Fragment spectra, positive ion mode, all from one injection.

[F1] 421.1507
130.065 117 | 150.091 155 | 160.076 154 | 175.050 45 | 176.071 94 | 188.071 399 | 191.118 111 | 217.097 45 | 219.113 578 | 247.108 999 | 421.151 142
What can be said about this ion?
The ion is C22H21N4O5+. Likely class: Carboxylic acids and derivatives. It comes off at 9.5 min.

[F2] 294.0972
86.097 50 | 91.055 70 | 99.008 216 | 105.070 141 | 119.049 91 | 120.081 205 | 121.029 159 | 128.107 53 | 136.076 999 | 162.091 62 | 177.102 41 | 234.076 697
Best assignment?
Ion C14H16NO6+, likely [M+H]+ of C14H15NO6; structure open. Likely class: Carboxylic acids and derivatives. It comes off at 9.4 min.

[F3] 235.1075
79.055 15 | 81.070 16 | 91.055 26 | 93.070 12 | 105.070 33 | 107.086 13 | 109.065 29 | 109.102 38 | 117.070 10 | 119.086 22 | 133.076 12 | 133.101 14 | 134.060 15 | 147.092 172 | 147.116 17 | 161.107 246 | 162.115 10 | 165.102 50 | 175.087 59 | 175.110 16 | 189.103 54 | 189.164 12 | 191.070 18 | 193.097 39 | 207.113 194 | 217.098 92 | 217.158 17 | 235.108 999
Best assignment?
The ion is C12H15N2O3+. It comes off at 9.3 min.
Structure candidates, most likely first: 3-ethyl-2,5-pyrazinedipropanoic acid, CCc1nc(CCC(=O)O)cnc1CCC(=O)O as [M+H-H2O]+, p=30% | 4-(4,5,6,7-tetrahydro-1H-indazol-3-yl)oxane-2,6-dione, O=C1CC(c2n[nH]c3c2CCCC3)CC(=O)O1 as [M+H]+, p=8% | O=C1CC(c2cn3c(n2)CCCC3)CC(=O)O1 as [M+H]+, p=5% | Cc1nc(CCC(=O)O)c(C)nc1CCC(=O)O as [M+H-H2O]+, p=4% | something else, p=53%

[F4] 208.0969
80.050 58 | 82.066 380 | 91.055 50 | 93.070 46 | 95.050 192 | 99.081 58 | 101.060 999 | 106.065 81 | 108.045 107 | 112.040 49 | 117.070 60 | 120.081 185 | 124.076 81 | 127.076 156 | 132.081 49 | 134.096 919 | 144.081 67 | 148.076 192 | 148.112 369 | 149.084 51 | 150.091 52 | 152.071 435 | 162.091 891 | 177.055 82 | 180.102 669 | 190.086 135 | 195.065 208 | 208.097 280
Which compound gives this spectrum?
The ion is C11H14NO3+. It comes off at 9.9 min.

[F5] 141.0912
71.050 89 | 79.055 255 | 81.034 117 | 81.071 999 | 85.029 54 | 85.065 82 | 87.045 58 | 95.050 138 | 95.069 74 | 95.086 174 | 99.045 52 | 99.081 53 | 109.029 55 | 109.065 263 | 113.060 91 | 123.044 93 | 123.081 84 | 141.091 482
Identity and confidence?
The ion is C8H13O2+. It comes off at 9.5 min.

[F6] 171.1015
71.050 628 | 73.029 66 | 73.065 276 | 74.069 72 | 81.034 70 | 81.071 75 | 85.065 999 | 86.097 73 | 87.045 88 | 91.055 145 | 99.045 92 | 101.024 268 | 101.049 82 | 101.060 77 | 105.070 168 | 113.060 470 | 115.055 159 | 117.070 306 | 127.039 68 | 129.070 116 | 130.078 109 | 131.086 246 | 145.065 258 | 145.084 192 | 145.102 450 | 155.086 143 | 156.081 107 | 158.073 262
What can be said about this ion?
The ion is C9H15O3+. It comes off at 9.4 min.

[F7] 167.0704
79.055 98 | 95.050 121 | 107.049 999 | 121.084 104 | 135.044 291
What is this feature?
The ion is C9H11O3+. It comes off at 9.4 min.

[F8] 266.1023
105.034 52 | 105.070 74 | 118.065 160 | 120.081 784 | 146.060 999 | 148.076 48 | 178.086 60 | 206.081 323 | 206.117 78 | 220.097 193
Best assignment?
The ion is C13H16NO5+. It comes off at 9.7 min.

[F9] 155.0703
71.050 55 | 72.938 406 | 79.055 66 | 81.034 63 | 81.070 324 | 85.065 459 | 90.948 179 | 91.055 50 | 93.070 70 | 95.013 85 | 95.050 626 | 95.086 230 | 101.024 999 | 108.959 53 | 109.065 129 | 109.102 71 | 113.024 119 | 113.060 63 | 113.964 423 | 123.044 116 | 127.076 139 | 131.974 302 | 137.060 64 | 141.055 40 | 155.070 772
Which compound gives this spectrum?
The ion is C8H11O3+. It comes off at 9.8 min.

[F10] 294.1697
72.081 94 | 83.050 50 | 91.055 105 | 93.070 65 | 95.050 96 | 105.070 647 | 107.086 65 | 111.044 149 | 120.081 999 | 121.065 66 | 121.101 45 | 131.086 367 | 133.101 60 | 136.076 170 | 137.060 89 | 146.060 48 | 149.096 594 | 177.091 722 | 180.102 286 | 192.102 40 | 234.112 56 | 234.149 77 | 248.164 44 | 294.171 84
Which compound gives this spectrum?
The ion is C16H24NO4+. It comes off at 9.9 min.

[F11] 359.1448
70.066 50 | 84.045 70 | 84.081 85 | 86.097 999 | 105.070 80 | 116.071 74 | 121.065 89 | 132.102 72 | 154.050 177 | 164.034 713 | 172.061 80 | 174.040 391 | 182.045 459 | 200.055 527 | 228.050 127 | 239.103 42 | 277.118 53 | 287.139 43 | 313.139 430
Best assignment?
Ion C15H23N2O8+, likely [M+H]+ of C15H22N2O8; structure open. It comes off at 9.9 min.

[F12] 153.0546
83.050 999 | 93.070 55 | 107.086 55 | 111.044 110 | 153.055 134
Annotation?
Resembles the [M+H-H2O]+ spectrum of 3-(4-methoxy-6-oxopyran-2-yl)butanoic acid (COc1cc(C(C)CC(=O)O)oc(=O)c1, m/z 195.0652); the precursor differs by -C2H2O. Ion formula C8H9O3+. The scaffold is a hypothesis. It comes off at 9.8 min.

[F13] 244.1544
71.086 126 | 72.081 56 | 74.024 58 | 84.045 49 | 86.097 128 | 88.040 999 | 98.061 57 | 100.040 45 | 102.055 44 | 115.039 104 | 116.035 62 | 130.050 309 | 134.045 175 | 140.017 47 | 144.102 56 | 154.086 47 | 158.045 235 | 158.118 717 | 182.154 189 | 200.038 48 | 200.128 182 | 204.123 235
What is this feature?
The ion is C12H22NO4+. Likely class: Carboxylic acids and derivatives. It comes off at 9.3 min.

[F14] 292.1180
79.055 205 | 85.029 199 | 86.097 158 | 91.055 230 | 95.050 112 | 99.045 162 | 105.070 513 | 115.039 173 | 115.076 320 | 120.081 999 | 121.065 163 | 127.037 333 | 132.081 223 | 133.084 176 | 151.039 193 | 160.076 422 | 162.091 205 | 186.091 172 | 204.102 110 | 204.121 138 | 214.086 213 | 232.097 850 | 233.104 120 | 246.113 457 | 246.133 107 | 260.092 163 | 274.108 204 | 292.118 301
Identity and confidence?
Ion C15H18NO5+, likely [M+H]+ of C15H17NO5; structure open. It comes off at 9.6 min.
Structure candidates for C15H17NO5 [M+H]+, most likely first: O=C(O)CC=CCC(=O)NC(Cc1ccccc1)C(=O)O (in silico), p=11% | something else, p=89%

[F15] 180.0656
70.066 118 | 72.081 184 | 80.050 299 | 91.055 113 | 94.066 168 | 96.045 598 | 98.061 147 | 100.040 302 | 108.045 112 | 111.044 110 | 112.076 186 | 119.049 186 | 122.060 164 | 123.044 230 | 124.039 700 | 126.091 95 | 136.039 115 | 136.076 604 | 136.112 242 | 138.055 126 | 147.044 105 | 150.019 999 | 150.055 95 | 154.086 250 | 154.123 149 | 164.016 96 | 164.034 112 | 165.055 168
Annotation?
The ion is C9H10NO3+. It comes off at 9.3 min.

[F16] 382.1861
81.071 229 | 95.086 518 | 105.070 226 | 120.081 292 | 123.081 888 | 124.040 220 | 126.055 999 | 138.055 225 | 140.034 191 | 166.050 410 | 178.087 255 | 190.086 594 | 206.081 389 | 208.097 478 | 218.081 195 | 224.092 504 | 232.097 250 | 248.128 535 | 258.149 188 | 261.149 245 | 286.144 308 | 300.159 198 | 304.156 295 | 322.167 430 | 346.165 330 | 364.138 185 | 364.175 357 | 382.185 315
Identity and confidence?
Ion C19H28NO7+, likely [M+H]+ of C19H27NO7; structure open. It comes off at 9.4 min.

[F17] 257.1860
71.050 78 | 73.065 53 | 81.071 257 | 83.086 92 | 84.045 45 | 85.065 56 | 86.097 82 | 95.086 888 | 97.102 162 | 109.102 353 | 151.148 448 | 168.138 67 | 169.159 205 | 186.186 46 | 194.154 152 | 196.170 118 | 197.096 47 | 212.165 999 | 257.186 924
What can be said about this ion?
Ion C13H25N2O3+, likely [M+H]+ of C13H24N2O3; structure open. Likely class: Carboxylic acids and derivatives. It comes off at 9.9 min.

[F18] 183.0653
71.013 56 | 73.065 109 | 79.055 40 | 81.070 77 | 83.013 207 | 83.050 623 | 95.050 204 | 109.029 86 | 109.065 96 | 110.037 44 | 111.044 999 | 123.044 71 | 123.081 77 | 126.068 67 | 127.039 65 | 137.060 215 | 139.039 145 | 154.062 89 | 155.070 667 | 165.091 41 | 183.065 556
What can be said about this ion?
Ion C9H11O4+, likely [M+H]+ of C9H10O4; structure open. It comes off at 9.2 min.

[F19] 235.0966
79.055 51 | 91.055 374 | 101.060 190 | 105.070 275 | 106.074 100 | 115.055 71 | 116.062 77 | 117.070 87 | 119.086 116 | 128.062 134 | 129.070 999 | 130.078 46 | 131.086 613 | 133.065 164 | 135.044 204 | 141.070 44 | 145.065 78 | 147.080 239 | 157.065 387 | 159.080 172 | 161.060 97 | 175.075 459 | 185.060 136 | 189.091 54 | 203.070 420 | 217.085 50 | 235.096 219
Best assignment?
The ion is C13H15O4+. It comes off at 9.7 min.

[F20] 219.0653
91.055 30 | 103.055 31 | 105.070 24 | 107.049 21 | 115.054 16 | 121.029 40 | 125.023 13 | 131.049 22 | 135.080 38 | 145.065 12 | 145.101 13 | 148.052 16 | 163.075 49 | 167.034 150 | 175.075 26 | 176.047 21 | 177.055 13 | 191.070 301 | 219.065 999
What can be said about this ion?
The ion is C12H11O4+. It comes off at 9.8 min.

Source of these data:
Species named by the depositors: Streptomyces
Instrument: Q Exactive
Genotype: wild type
Extract: methanol
Project: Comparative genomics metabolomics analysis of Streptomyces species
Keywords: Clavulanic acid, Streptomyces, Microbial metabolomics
